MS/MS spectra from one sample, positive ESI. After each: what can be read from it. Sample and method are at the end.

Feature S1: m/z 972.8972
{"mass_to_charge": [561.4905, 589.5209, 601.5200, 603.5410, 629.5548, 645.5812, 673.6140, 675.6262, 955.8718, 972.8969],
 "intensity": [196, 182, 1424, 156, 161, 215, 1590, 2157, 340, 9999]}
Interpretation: Lipid: TG 59:3 (C62H114O6, [M+NH4]+). Elutes at 672 s.
Assigned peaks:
  972.8969: C62H118NO6+ precursor
  955.8718: C62H115O6+ (NH3 lost)
  675.6262: C44H83O4+
  673.6140: C44H81O4+
  645.5812: C42H77O4+
  629.5548: C41H73O4+
  601.5200: C39H69O4+
  589.5209: C38H69O4+
  561.4905: C36H65O4+

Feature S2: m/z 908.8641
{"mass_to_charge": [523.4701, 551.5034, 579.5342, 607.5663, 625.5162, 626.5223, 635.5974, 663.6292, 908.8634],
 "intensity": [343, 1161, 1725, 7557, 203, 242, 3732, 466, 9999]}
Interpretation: triacylglycerol; TG 54:0; C57H110O6; [M+NH4]+. Elutes at 676 s.
Assigned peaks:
  908.8634: C57H114NO6+ precursor
  663.6292: C43H83O4+
  635.5974: C41H79O4+
  607.5663: C39H75O4+
  579.5342: C37H71O4+
  551.5034: C35H67O4+
  523.4701: C33H63O4+

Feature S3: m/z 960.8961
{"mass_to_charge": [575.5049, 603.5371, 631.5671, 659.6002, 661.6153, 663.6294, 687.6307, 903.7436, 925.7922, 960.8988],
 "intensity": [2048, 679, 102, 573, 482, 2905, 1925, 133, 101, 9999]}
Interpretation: triacylglycerol; TG 58:2; C61H114O6; [M+NH4]+. Elutes at 680 s.
Assigned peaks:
  960.8988: C61H118NO6+ precursor
  687.6307: C45H83O4+
  663.6294: C43H83O4+
  661.6153: C43H81O4+
  659.6002: C43H79O4+
  603.5371: C39H71O4+
  575.5049: C37H67O4+

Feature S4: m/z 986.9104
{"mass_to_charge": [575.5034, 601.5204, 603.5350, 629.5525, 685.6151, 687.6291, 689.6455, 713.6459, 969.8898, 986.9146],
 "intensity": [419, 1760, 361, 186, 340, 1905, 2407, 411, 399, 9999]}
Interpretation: Lipid: TG 60:3 (C63H116O6, [M+NH4]+). Only the total of carbons and double bonds is known. Elutes at 680 s.
Assigned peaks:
  986.9146: C63H120NO6+ precursor
  969.8898: C63H117O6+ (NH3 lost)
  713.6459: C47H85O4+
  689.6455: C45H85O4+
  687.6291: C45H83O4+
  685.6151: C45H81O4+
  629.5525: C41H73O4+
  603.5350: C39H71O4+
  601.5204: C39H69O4+
  575.5034: C37H67O4+

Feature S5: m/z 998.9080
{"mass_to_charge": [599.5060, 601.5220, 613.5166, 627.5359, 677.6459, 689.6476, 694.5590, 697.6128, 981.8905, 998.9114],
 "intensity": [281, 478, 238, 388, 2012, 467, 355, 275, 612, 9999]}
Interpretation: Level 3: TG 61:4 | C64H116O6 | [M+NH4]+. Sum composition; the individual chains are not resolved. Elutes at 681 s.
Assigned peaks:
  998.9114: C64H120NO6+ precursor
  981.8905: C64H117O6+ (NH3 lost)
  697.6128: C46H81O4+
  689.6476: C45H85O4+
  677.6459: C44H85O4+
  627.5359: C41H71O4+
  613.5166: C40H69O4+
  601.5220: C39H69O4+
  599.5060: C39H67O4+

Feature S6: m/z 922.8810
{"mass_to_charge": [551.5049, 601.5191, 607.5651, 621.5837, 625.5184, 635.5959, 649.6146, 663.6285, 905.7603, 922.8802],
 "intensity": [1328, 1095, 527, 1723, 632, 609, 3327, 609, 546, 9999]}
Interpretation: Level 3: TG 55:0 | C58H112O6 | [M+NH4]+. Sum composition; the individual chains are not resolved. Elutes at 682 s.
Assigned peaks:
  922.8802: C58H116NO6+ precursor
  663.6285: C43H83O4+
  649.6146: C42H81O4+
  635.5959: C41H79O4+
  621.5837: C40H77O4+
  607.5651: C39H75O4+
  551.5049: C35H67O4+

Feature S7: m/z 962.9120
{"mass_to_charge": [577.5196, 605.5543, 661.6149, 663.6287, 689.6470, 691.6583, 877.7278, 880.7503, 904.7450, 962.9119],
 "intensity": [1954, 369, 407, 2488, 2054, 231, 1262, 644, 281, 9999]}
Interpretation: triacylglycerol; TG 58:1; C61H116O6; [M+NH4]+. Elutes at 695 s.
Assigned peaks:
  962.9119: C61H120NO6+ precursor
  691.6583: C45H87O4+
  689.6470: C45H85O4+
  663.6287: C43H83O4+
  661.6149: C43H81O4+
  605.5543: C39H73O4+
  577.5196: C37H69O4+

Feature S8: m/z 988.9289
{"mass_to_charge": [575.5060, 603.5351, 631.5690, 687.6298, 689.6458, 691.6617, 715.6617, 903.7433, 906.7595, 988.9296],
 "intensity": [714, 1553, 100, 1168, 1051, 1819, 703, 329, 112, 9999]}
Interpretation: Lipid: TG 60:2 (C63H118O6, [M+NH4]+). Elutes at 696 s.
Assigned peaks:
  988.9296: C63H122NO6+ precursor
  715.6617: C47H87O4+
  691.6617: C45H87O4+
  689.6458: C45H85O4+
  687.6298: C45H83O4+
  631.5690: C41H75O4+
  603.5351: C39H71O4+
  575.5060: C37H67O4+

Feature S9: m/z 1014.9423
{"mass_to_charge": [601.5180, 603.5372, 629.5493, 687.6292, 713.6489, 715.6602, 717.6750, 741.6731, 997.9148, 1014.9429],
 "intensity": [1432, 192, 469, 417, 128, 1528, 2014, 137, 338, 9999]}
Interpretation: triacylglycerol; TG 62:3; C65H120O6; [M+NH4]+. Elutes at 698 s.
Assigned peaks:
  1014.9429: C65H124NO6+ precursor
  997.9148: C65H121O6+ (NH3 lost)
  741.6731: C49H89O4+
  717.6750: C47H89O4+
  715.6602: C47H87O4+
  713.6489: C47H85O4+
  687.6292: C45H83O4+
  629.5493: C41H73O4+
  603.5372: C39H71O4+
  601.5180: C39H69O4+

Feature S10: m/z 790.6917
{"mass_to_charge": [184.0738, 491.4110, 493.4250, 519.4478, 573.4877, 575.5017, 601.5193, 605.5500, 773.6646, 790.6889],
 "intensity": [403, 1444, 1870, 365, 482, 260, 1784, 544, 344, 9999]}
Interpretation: Lipid: TG 46:3 (C49H88O6, [M+NH4]+). Elutes at 699 s.
Assigned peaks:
  790.6889: C49H92NO6+ precursor
  773.6646: C49H89O6+ (NH3 lost)
  605.5500: C39H73O4+
  601.5193: C39H69O4+
  575.5017: C37H67O4+
  573.4877: C37H65O4+
  493.4250: C31H57O4+
  491.4110: C31H55O4+

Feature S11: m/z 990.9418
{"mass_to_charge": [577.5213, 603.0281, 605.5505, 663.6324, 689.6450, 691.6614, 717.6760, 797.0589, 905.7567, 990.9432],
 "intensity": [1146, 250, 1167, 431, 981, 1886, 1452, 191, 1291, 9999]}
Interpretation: triacylglycerol; TG 60:1; C63H120O6; [M+NH4]+. Sum composition; the individual chains are not resolved. Elutes at 711 s.
Assigned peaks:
  990.9432: C63H124NO6+ precursor
  717.6760: C47H89O4+
  691.6614: C45H87O4+
  689.6450: C45H85O4+
  663.6324: C43H83O4+
  605.5505: C39H73O4+
  577.5213: C37H69O4+

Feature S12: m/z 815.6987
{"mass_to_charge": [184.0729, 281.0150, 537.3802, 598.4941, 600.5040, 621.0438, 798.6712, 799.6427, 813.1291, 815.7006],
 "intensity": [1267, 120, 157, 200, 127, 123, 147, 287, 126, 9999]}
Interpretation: sphingomyelin; SM 42:1;O2; C47H95N2O6P; [M+H]+. Only the total of carbons and double bonds is known. Elutes at 716 s.
Assigned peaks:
  815.7006: C47H96N2O6P+ precursor
  798.6712: C47H93NO6P+ (NH3 lost)
  598.4941: C35H69NO4P+
  184.0729: C5H15NO4P+

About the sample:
Species named by the depositors: Homo sapiens/Rattus norvegicus
Study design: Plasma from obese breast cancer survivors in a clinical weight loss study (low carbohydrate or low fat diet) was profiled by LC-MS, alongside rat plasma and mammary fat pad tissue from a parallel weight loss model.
Method: QTOF positive mode
Title: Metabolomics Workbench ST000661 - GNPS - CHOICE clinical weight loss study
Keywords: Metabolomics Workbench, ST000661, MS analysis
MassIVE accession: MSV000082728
